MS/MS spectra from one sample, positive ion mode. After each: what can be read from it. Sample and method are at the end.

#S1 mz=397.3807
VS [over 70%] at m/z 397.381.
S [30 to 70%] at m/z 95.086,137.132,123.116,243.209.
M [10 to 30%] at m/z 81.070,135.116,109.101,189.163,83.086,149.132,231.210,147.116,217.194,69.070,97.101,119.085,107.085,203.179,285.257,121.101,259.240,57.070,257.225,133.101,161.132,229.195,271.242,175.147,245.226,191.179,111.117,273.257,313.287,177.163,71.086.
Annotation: The ion is C29H49+. It comes off at 1247 s.
Peak formulas, by exact mass: m/z 57.070 C4H9+; m/z 69.070 C5H9+; m/z 71.086 C5H11+; m/z 81.070 C6H9+; m/z 83.086 C6H11+; m/z 95.086 C7H11+; m/z 97.101 C7H13+; m/z 107.085 C8H11+; m/z 109.101 C8H13+; m/z 111.117 C8H15+; m/z 119.085 C9H11+; m/z 121.101 C9H13+; m/z 123.116 C9H15+; m/z 133.101 C10H13+; m/z 135.116 C10H15+; m/z 137.132 C10H17+; m/z 147.116 C11H15+; m/z 149.132 C11H17+; m/z 161.132 C12H17+; m/z 175.147 C13H19+; m/z 177.163 C13H21+; m/z 189.163 C14H21+; m/z 191.179 C14H23+; m/z 203.179 C15H23+; m/z 217.194 C16H25+; m/z 229.195 C17H25+; m/z 231.210 C17H27+; m/z 243.209 C18H27+; m/z 245.226 C18H29+; m/z 257.225 C19H29+; m/z 271.242 C20H31+; m/z 273.257 C20H33+; m/z 285.257 C21H33+; m/z 313.287 C23H37+; m/z 397.381 precursor

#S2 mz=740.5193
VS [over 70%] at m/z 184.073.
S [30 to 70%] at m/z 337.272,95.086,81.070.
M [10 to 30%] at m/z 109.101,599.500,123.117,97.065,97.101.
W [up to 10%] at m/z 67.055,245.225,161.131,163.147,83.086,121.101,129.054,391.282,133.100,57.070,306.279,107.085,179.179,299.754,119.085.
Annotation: The ion is C41H75NO8P+. It comes off at 1251 s.
Peak formulas, by exact mass: m/z 57.070 C4H9+; m/z 67.055 C5H7+; m/z 81.070 C6H9+; m/z 83.086 C6H11+; m/z 95.086 C7H11+; m/z 97.065 C6H9O+; m/z 97.101 C7H13+; m/z 107.085 C8H11+; m/z 109.101 C8H13+; m/z 119.085 C9H11+; m/z 121.101 C9H13+; m/z 123.117 C9H15+; m/z 129.054 C6H9O3+; m/z 133.100 C10H13+; m/z 163.147 C12H19+; m/z 179.179 C13H23+; m/z 184.073 C5H15NO4P+; m/z 245.225 C18H29+; m/z 306.279 C20H36NO+; m/z 337.272 C21H37O3+; m/z 391.282 C24H39O4+; m/z 599.500 C39H67O4+

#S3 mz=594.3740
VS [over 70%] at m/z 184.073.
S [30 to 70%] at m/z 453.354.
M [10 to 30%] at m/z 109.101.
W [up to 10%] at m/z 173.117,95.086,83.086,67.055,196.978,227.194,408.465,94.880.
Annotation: The ion is C29H57NO9P+. It comes off at 1251 s.
Peak formulas, by exact mass: m/z 67.055 C5H7+; m/z 83.086 C6H11+; m/z 95.086 C7H11+; m/z 109.101 C8H13+; m/z 173.117 C9H17O3+; m/z 184.073 C5H15NO4P+

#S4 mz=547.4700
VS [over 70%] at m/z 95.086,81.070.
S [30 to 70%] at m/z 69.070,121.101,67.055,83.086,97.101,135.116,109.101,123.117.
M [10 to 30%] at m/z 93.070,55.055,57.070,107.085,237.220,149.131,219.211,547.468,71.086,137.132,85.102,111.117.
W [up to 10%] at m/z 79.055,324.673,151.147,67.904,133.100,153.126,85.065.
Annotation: Likely formula C35H64O5 ([M+H-H2O]+, ion C35H63O4+). It comes off at 1252 s.
Peak formulas, by exact mass: m/z 55.055 C4H7+; m/z 57.070 C4H9+; m/z 67.055 C5H7+; m/z 69.070 C5H9+; m/z 71.086 C5H11+; m/z 79.055 C6H7+; m/z 81.070 C6H9+; m/z 83.086 C6H11+; m/z 85.065 C5H9O+; m/z 85.102 C6H13+; m/z 93.070 C7H9+; m/z 95.086 C7H11+; m/z 97.101 C7H13+; m/z 107.085 C8H11+; m/z 109.101 C8H13+; m/z 111.117 C8H15+; m/z 121.101 C9H13+; m/z 123.117 C9H15+; m/z 133.100 C10H13+; m/z 135.116 C10H15+; m/z 137.132 C10H17+; m/z 149.131 C11H17+; m/z 151.147 C11H19+; m/z 153.126 C10H17O+; m/z 219.211 C16H27+; m/z 547.468 precursor

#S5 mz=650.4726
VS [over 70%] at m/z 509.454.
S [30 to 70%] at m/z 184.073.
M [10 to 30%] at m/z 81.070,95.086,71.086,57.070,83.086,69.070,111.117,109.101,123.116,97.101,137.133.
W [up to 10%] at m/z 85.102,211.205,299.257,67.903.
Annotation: The ion is C34H69NO8P+. It comes off at 1253 s.
Peak formulas, by exact mass: m/z 57.070 C4H9+; m/z 69.070 C5H9+; m/z 71.086 C5H11+; m/z 81.070 C6H9+; m/z 83.086 C6H11+; m/z 85.102 C6H13+; m/z 95.086 C7H11+; m/z 97.101 C7H13+; m/z 109.101 C8H13+; m/z 111.117 C8H15+; m/z 123.116 C9H15+; m/z 137.133 C10H17+; m/z 184.073 C5H15NO4P+; m/z 211.205 C14H27O+; m/z 299.257 C18H35O3+; m/z 509.454 C32H61O4+

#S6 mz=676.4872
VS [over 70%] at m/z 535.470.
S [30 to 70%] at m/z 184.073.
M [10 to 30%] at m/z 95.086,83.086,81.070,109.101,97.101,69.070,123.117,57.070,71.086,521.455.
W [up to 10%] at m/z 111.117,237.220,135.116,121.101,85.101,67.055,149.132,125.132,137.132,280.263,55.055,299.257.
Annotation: The ion is C36H71NO8P+. Likely class: Glycerophospholipids. It comes off at 1254 s.
Peak formulas, by exact mass: m/z 55.055 C4H7+; m/z 57.070 C4H9+; m/z 67.055 C5H7+; m/z 69.070 C5H9+; m/z 71.086 C5H11+; m/z 81.070 C6H9+; m/z 83.086 C6H11+; m/z 85.101 C6H13+; m/z 95.086 C7H11+; m/z 97.101 C7H13+; m/z 109.101 C8H13+; m/z 111.117 C8H15+; m/z 121.101 C9H13+; m/z 123.117 C9H15+; m/z 125.132 C9H17+; m/z 135.116 C10H15+; m/z 137.132 C10H17+; m/z 149.132 C11H17+; m/z 184.073 C5H15NO4P+; m/z 237.220 C16H29O+; m/z 280.263 C18H34NO+; m/z 299.257 C18H35O3+; m/z 521.455 C33H61O4+; m/z 535.470 C34H63O4+

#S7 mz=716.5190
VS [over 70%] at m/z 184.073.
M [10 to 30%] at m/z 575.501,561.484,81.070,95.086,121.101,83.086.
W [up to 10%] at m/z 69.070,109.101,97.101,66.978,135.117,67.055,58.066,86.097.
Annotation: The ion is C39H75NO8P+. Likely class: Glycerophospholipids. It comes off at 1255 s.
Peak formulas, by exact mass: m/z 58.066 C3H8N+; m/z 67.055 C5H7+; m/z 69.070 C5H9+; m/z 81.070 C6H9+; m/z 83.086 C6H11+; m/z 86.097 C5H12N+; m/z 95.086 C7H11+; m/z 97.101 C7H13+; m/z 109.101 C8H13+; m/z 121.101 C9H13+; m/z 135.117 C10H15+; m/z 184.073 C5H15NO4P+; m/z 575.501 C37H67O4+

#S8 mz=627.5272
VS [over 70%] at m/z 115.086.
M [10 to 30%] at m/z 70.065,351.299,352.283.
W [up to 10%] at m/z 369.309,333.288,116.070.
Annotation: Likely formula C36H70N2O6 ([M+H]+, ion C36H71N2O6+). It comes off at 1257 s.
Peak formulas, by exact mass: m/z 70.065 C4H8N+; m/z 115.086 C5H11N2O+; m/z 116.070 C5H10NO2+; m/z 333.288 C21H37N2O+; m/z 351.299 C21H39N2O2+; m/z 352.283 C21H38NO3+; m/z 369.309 C21H41N2O3+

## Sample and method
Organism: Erythrobacter vulgaris
Acquired on: Q Exactive Plus
Preparation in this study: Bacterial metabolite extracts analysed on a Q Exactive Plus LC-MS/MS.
Setting: Wadden Sea isolate
Material: bacterial metabolite extract
Project: microbeMASST submission MPI Bremen
Tags: Bacteria, Metabolite extract
